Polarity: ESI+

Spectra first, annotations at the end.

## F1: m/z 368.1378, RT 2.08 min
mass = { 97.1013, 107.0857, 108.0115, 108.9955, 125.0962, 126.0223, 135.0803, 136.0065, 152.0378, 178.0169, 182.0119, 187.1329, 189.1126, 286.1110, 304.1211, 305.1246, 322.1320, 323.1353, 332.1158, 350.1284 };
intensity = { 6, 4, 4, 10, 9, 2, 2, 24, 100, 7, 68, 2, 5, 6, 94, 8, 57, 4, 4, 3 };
label = ["C7H13+", "", "", "C2H5O3S+", "C8H13O+", "", "", "C3H6NO3S+", "C4H10NO3S+", "C5H8NO4S+", "C4H8NO5S+", "", "C9H17O4+", "C13H20NO4S+ (loss of CH6O4)", "C13H22NO5S+ (loss of CH2O2 + H2O)", "", "C13H24NO6S+ (loss of CH2O2)", "", "C14H22NO6S+ (loss of 2 H2O)", ""]
## F2: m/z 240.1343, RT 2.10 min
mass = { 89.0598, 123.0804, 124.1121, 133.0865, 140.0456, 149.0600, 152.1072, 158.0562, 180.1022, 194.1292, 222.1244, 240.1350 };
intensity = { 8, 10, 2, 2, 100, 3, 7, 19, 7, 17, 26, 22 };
label = ["", "C8H11O+", "", "", "C5H6N3O2+", "", "C9H14NO+ (loss of C2H4N2O2)", "C5H8N3O3+ (loss of C6H10)", "C10H14NO2+ (loss of CH4N2O)", "C10H16N3O+ (loss of CH2O2)", "C11H16N3O2+ (loss of H2O)", "C11H18N3O3+ precursor"]
## F3: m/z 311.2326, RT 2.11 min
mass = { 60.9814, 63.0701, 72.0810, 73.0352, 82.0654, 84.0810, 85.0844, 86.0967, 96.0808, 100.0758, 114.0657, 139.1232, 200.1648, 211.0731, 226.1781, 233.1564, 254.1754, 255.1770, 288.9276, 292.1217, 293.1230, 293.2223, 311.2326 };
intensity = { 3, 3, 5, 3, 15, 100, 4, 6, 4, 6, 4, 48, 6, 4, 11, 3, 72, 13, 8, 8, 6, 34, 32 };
label = ["", "", "C4H10N+", "", "C5H8N+", "C5H10N+", "", "C5H12N+", "C6H10N+", "C5H10NO+", "", "C8H15N2+", "C11H22NO2+", "", "", "", "C14H24NO3+ (loss of C3H7N)", "", "", "", "", "C17H29N2O2+ (loss of H2O)", "C17H31N2O3+ precursor"]
## F4: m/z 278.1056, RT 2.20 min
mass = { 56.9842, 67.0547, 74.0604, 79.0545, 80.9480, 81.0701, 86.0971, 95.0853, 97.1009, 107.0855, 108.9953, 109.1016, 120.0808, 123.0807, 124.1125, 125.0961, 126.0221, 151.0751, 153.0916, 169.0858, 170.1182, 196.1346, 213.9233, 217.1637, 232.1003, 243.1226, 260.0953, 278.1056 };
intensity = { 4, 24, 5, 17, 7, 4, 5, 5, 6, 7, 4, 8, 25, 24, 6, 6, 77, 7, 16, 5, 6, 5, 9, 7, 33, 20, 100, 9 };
label = ["", "C5H7+", "C3H8NO+", "C6H7+", "", "C6H9+", "C5H12N+", "C7H11+", "C7H13+", "C8H11+", "C2H5O3S+", "C8H13+", "C8H10N+", "C8H11O+", "C8H14N+", "C8H13O+", "C2H8NO3S+", "C9H11O2+", "C9H13O2+", "C9H13O3+", "C9H16NO2+", "", "", "", "C10H18NO3S+ (loss of CH2O2)", "", "C11H18NO4S+ (loss of H2O)", "C11H20NO5S+ precursor"]
## F5: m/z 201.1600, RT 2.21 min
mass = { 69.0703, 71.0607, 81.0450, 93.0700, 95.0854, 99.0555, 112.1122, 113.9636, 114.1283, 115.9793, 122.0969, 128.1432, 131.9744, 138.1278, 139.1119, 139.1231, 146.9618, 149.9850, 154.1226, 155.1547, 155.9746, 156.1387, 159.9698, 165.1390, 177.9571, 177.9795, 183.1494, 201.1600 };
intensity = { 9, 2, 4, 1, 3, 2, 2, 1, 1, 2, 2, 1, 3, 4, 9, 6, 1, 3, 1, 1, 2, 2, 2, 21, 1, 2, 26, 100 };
label = ["C5H9+", "C3H7N2+", "C4H5N2+", "", "C7H11+", "C4H7N2O+", "C7H14N+ (loss of C3H7NO2)", "", "", "", "C8H12N+ (loss of C2H9NO2)", "", "", "C9H16N+ (loss of CH5NO2)", "C9H15O+ (loss of CH6N2O)", "C8H15N2+ (loss of C2H6O2)", "", "", "", "", "", "C9H18NO+ (loss of CH3NO)", "", "C10H17N2+ (loss of 2 H2O)", "", "", "C10H19N2O+ (loss of H2O)", "C10H21N2O2+ precursor"]
## F6: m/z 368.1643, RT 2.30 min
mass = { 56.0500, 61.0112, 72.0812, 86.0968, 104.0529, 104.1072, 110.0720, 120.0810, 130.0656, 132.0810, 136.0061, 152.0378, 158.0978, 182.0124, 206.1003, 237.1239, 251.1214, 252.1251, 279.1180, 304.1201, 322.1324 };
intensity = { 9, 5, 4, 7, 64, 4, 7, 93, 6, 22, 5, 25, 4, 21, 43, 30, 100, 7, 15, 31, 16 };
label = ["C3H6N+", "C2H5S+", "C4H10N+", "C5H12N+", "C4H10NS+", "C5H14NO+", "C5H8N3+", "C8H10N+", "C9H8N+", "C9H10N+", "C3H6NO3S+", "C4H10NO3S+", "", "", "C12H16NS+", "C12H17N2O3+", "C13H19N2OS+", "", "", "", ""]
## F7: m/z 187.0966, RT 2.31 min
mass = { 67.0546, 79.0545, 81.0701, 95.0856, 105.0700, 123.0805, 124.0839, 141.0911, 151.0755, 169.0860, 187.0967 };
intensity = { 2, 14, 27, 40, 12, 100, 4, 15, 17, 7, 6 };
label = ["", "C6H7+", "C6H9+", "C7H11+ (loss of C2H4O4)", "C8H9+ (loss of CH6O4)", "C8H11O+ (loss of CH2O2 + H2O)", "", "C8H13O2+ (loss of CH2O2)", "C9H11O2+ (loss of 2 H2O)", "C9H13O3+ (loss of H2O)", "C9H15O4+ precursor"]
## F8: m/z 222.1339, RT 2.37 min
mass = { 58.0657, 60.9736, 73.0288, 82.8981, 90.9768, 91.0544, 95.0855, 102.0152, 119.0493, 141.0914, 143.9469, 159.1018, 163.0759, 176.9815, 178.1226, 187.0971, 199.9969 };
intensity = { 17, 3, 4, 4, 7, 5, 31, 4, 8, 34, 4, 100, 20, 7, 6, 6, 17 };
label = ["", "", "", "", "", "C7H7+", "C7H11+", "", "C8H7O+", "C8H13O2+ (loss of CH7NO3)", "", "C8H15O3+ (loss of CH5NO2)", "", "", "", "C9H15O4+ (loss of H2O + NH3)", ""]
## F9: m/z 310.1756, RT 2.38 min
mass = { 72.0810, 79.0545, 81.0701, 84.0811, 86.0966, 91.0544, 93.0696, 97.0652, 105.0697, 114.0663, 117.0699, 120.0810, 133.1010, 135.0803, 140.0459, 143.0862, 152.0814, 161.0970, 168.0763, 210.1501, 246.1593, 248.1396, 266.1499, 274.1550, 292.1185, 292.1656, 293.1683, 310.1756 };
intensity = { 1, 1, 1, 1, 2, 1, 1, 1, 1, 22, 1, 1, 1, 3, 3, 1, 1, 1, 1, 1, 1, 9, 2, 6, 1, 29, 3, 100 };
label = ["", "C6H7+", "", "", "C5H12N+", "", "", "", "", "C4H8N3O+", "", "", "", "C9H11O+", "C5H6N3O2+", "", "C7H10N3O+", "", "", "", "C14H20N3O+ (loss of CH2O2 + H2O)", "C13H18N3O2+ (loss of C2H6O2)", "C13H20N3O3+ (loss of C2H4O)", "C15H20N3O2+ (loss of 2 H2O)", "", "C15H22N3O3+ (loss of H2O)", "", "C15H24N3O4+ precursor"]
## F10: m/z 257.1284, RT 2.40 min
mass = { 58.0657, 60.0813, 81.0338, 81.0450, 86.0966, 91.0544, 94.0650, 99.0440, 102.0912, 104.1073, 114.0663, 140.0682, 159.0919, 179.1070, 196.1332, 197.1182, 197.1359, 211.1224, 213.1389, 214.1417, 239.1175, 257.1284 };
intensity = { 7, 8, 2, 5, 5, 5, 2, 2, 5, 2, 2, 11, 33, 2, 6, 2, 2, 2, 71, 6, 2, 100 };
label = ["C3H8N+", "C3H10N+", "", "C4H5N2+", "C5H12N+", "C7H7+", "", "", "C5H12NO+", "", "", "", "C10H11N2+ (loss of C5H6O2)", "", "", "", "", "", "C14H17N2+ (loss of CO2)", "", "", "C15H17N2O2+ precursor"]
## F11: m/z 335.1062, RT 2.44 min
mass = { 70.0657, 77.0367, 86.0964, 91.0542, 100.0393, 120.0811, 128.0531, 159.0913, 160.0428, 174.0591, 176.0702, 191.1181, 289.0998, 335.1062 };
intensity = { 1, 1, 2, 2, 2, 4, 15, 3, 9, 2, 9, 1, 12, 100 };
label = ["", "", "", "", "", "", "C6H10NS+", "C10H11N2+", "C6H10NO2S+", "", "C10H10NO2+", "", "C15H17N2O2S+ (loss of CH2O2)", "C16H19N2O4S+ precursor"]
## F12: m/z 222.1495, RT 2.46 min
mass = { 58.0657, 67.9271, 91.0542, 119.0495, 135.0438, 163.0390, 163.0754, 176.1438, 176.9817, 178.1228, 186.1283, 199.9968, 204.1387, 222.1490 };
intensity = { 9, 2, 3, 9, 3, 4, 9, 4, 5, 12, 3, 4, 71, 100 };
label = ["C3H8N+", "", "C7H7+", "C8H7O+", "C8H7O2+ (loss of C5H13N)", "", "C10H11O2+ (loss of C3H9N)", "C12H18N+ (loss of CH2O2)", "", "C11H16NO+ (loss of C2H4O)", "", "", "C13H18NO+ (loss of H2O)", "C13H20NO2+ precursor"]
## F13: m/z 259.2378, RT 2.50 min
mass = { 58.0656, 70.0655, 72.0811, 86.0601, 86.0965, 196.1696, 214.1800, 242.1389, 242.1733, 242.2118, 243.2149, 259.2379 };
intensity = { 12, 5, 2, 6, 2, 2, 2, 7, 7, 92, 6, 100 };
label = ["C3H8N+", "C4H8N+", "", "C4H8NO+", "", "", "", "", "", "C14H28NO2+ (loss of NH3)", "", "C14H31N2O2+ precursor"]
## F14: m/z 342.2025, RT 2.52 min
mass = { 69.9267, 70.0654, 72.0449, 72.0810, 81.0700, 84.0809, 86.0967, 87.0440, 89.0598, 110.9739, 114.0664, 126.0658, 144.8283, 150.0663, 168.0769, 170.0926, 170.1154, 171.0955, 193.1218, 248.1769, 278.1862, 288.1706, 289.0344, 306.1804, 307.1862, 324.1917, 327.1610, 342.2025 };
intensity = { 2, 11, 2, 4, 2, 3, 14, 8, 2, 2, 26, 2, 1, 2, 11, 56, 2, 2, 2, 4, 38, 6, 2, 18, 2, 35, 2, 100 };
label = ["", "C4H8N+", "", "C4H10N+", "", "C5H10N+", "C5H12N+", "C4H7O2+", "C4H9O2+", "", "C4H8N3O+", "", "", "", "C7H10N3O2+", "C7H12N3O2+", "", "", "", "C14H22N3O+ (loss of C2H6O4)", "C15H24N3O2+ (loss of CH2O2 + H2O)", "C16H22N3O2+ (loss of 3 H2O)", "", "C16H24N3O3+ (loss of 2 H2O)", "", "C16H26N3O4+ (loss of H2O)", "", "C16H28N3O5+ precursor"]
## F15: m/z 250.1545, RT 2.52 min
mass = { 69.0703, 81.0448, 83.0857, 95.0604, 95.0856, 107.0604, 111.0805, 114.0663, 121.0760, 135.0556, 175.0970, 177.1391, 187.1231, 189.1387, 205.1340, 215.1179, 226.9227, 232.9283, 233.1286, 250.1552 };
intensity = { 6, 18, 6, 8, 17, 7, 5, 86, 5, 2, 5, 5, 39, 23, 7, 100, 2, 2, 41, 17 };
label = ["C5H9+", "C4H5N2+", "C6H11+", "C5H7N2+", "C7H11+", "C6H7N2+", "C7H11O+", "C4H8N3O+", "C7H9N2+", "", "", "C11H17N2+ (loss of C2H3NO2)", "C12H15N2+ (loss of CH5NO2)", "C12H17N2+ (loss of CH3NO2)", "C12H17N2O+ (loss of CH3NO)", "C13H15N2O+ (loss of H2O + NH3)", "", "", "C13H17N2O2+ (loss of NH3)", "C13H20N3O2+ precursor"]
## F16: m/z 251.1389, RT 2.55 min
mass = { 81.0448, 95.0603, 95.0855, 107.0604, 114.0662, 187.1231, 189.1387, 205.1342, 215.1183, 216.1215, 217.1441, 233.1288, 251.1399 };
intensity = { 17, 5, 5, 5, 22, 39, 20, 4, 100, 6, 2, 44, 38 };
label = ["C4H5N2+", "C5H7N2+", "C7H11+", "C6H7N2+", "", "C12H15N2+ (loss of CH2O2 + H2O)", "C12H17N2+ (loss of CH2O3)", "C12H17N2O+ (loss of CH2O2)", "C13H15N2O+ (loss of 2 H2O)", "", "", "C13H17N2O2+ (loss of H2O)", "C13H19N2O3+ precursor"]
## F17: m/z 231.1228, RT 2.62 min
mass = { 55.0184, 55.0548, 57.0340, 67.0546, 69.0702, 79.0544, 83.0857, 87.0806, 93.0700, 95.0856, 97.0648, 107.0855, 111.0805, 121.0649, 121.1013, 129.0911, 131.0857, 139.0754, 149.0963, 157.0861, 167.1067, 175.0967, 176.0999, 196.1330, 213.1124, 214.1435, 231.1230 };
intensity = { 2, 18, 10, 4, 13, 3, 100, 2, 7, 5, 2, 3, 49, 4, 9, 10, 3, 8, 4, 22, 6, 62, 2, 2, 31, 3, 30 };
label = ["", "C4H7+", "C3H5O+", "", "C5H9+", "", "C6H11+", "", "C7H9+", "C7H11+", "", "", "C7H11O+", "C8H9O+", "C9H13+", "C7H13O2+", "", "C8H11O2+ (loss of C3H8O3)", "C10H13O+ (loss of CH6O4)", "C8H13O3+ (loss of C3H6O2)", "C10H15O2+ (loss of CH2O2 + H2O)", "C8H15O4+ (loss of C3H4O)", "", "", "C11H17O4+ (loss of H2O)", "", "C11H19O5+ precursor"]
## F18: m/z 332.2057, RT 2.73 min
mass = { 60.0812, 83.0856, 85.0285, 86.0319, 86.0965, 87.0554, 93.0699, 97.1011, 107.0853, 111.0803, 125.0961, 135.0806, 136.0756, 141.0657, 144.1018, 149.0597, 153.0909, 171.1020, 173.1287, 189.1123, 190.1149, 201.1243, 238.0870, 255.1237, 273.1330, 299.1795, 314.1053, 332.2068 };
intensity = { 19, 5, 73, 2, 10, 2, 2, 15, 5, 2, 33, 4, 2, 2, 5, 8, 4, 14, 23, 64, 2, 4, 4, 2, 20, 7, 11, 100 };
label = ["C3H10N+", "C6H11+", "C4H5O2+", "", "C5H12N+", "", "", "C7H13+", "C8H11+", "", "C8H13O+", "C9H11O+", "", "", "C7H14NO2+", "C9H9O2+", "C9H13O2+", "C9H15O3+", "", "C9H17O4+", "", "", "", "", "C13H21O6+ (loss of C3H9N)", "", "", "C16H30NO6+ precursor"]
## F19: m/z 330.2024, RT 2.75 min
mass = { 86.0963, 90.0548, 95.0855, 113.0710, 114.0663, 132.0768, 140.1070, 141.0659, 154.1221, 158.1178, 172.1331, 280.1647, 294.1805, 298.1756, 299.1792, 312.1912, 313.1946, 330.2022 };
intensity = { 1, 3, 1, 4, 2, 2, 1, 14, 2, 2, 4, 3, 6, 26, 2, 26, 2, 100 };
label = ["", "C3H8NO2+", "", "C5H9N2O+", "C4H8N3O+", "C4H10N3O2+", "", "C6H9N2O2+", "C9H16NO+", "C8H16NO2+", "C9H18NO2+", "C14H22N3O3+ (loss of CH6O2)", "C15H24N3O3+ (loss of 2 H2O)", "C14H24N3O4+ (loss of CH4O)", "", "C15H26N3O4+ (loss of H2O)", "", "C15H28N3O5+ precursor"]
## F20: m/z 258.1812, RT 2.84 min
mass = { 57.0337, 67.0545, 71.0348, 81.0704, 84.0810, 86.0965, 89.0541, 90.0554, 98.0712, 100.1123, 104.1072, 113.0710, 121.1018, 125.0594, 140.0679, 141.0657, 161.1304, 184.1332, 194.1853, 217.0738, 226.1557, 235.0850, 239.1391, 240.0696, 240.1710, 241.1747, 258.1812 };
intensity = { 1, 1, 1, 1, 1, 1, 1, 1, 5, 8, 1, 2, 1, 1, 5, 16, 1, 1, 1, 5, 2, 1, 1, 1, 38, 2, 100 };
label = ["", "", "", "", "", "", "", "", "C4H8N3+", "C6H14N+", "", "C5H9N2O+", "", "", "", "C6H9N2O2+", "", "", "", "", "C11H20N3O2+ (loss of CH4O)", "", "", "", "C12H22N3O2+ (loss of H2O)", "", "C12H24N3O3+ precursor"]
## F21: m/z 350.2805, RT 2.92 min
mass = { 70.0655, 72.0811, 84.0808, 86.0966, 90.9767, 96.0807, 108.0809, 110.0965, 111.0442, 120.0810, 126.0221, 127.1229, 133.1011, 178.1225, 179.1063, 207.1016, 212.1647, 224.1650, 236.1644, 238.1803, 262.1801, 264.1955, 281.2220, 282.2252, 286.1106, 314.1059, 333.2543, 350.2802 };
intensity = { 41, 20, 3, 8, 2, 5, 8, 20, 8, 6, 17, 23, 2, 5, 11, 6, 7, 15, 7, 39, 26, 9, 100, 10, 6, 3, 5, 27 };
label = ["C4H8N+", "C4H10N+", "", "C5H12N+", "", "C6H10N+", "C7H10N+", "C7H12N+", "C6H7O2+", "C8H10N+", "", "C7H15N2+", "", "C11H16NO+", "C11H15O2+", "", "C12H22NO2+", "C13H22NO2+", "C14H22NO2+", "C14H24NO2+", "C16H24NO2+ (loss of C4H12N2)", "C16H26NO2+ (loss of C4H10N2)", "C16H29N2O2+ (loss of C4H7N)", "", "", "", "C20H33N2O2+ (loss of NH3)", "C20H36N3O2+ precursor"]
## F22: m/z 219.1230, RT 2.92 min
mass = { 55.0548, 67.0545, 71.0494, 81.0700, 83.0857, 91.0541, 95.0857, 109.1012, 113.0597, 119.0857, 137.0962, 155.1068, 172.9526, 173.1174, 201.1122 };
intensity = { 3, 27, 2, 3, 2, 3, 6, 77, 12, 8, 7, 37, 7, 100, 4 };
label = ["", "C5H7+", "", "", "", "", "C7H11+", "C8H13+", "C6H9O2+", "C9H11+", "C9H13O+ (loss of CH6O4)", "C9H15O2+ (loss of CH2O2 + H2O)", "", "C9H17O3+ (loss of CH2O2)", ""]

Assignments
F1 (368.1378): Likely formula C14H25NO8S ([M+H]+, ion C14H26NO8S+).
Chance of each structure for C14H25NO8S [M+H]+: O=C(O)CCCCCCCC(=O)CC(NCCS(=O)(=O)O)C(=O)O (in silico), p=0.16; something else, p=0.84
F2 (240.1343): Likely formula C11H17N3O3 ([M+H]+, ion C11H18N3O3+).
F3 (311.2326): Ion formula C17H31N2O3+; adduct and structure open.
F4 (278.1056): Ion formula C11H20NO5S+; adduct and structure open.
F5 (201.1600): Likely formula C10H20N2O2 ([M+H]+, ion C10H21N2O2+).
F6 (368.1643): Likely formula C17H25N3O4S ([M+H]+, ion C17H26N3O4S+).
Chance of each structure for C17H25N3O4S [M+H]+: Met-Phe-Ala, CSCCC(N)C(=O)NC(Cc1ccccc1)C(=O)NC(C)C(=O)O, p=0.47; something else, p=0.53
F7 (187.0966): Likely formula C9H14O4 ([M+H]+, ion C9H15O4+).
F8 (222.1339): Likely formula C9H16O5 ([M+NH4]+, ion C9H20NO5+).
F9 (310.1756): Likely formula C15H23N3O4 ([M+H]+, ion C15H24N3O4+).
F10 (257.1284): Ion formula C15H17N2O2+; adduct and structure open.
F11 (335.1062): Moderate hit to Penicillin G, CC1(C)SC2C(NC(=O)Cc3ccccc3)C(=O)N2C1C(=O)O; C16H18N2O4S as [M+H]+. The formula is firmer than the structure. Compound class: Carboxylic acids and derivatives.
F12 (222.1495): Ion formula C13H20NO2+; adduct and structure open.
F13 (259.2378): Ion formula C14H31N2O2+; adduct and structure open.
Chance of each structure for C14H27NO2 [M+NH4]+: N-Decanoylmorpholine, CCCCCCCCCC(=O)N1CCOCC1, p=0.10; something else, p=0.90
F14 (342.2025): Tentative composition C16H28N3O5+.
F15 (250.1545): Tentative composition C13H20N3O2+.
F16 (251.1389): Likely formula C13H18N2O3 ([M+H]+, ion C13H19N2O3+).
F17 (231.1228): Ion formula C11H19O5+; adduct and structure open.
F18 (332.2057): acylcarnitine; CAR 9:1;O2; C16H29NO6; [M+H]+. Only the carbons, unsaturation and extra oxygens of the chain are known.
F19 (330.2024): Likely formula C15H27N3O5 ([M+H]+, ion C15H28N3O5+).
F20 (258.1812): Likely formula C12H23N3O3 ([M+H]+, ion C12H24N3O3+).
F21 (350.2805): Ion formula C20H36N3O2+; adduct and structure open.
F22 (219.1230): Likely formula C10H18O5 ([M+H]+, ion C10H19O5+).
Chance of each structure for C10H18O5 [M+H]+: 2-Hydroxydecanedioic acid, O=C(O)CCCCCCCC(O)C(=O)O, p=0.44; something else, p=0.56
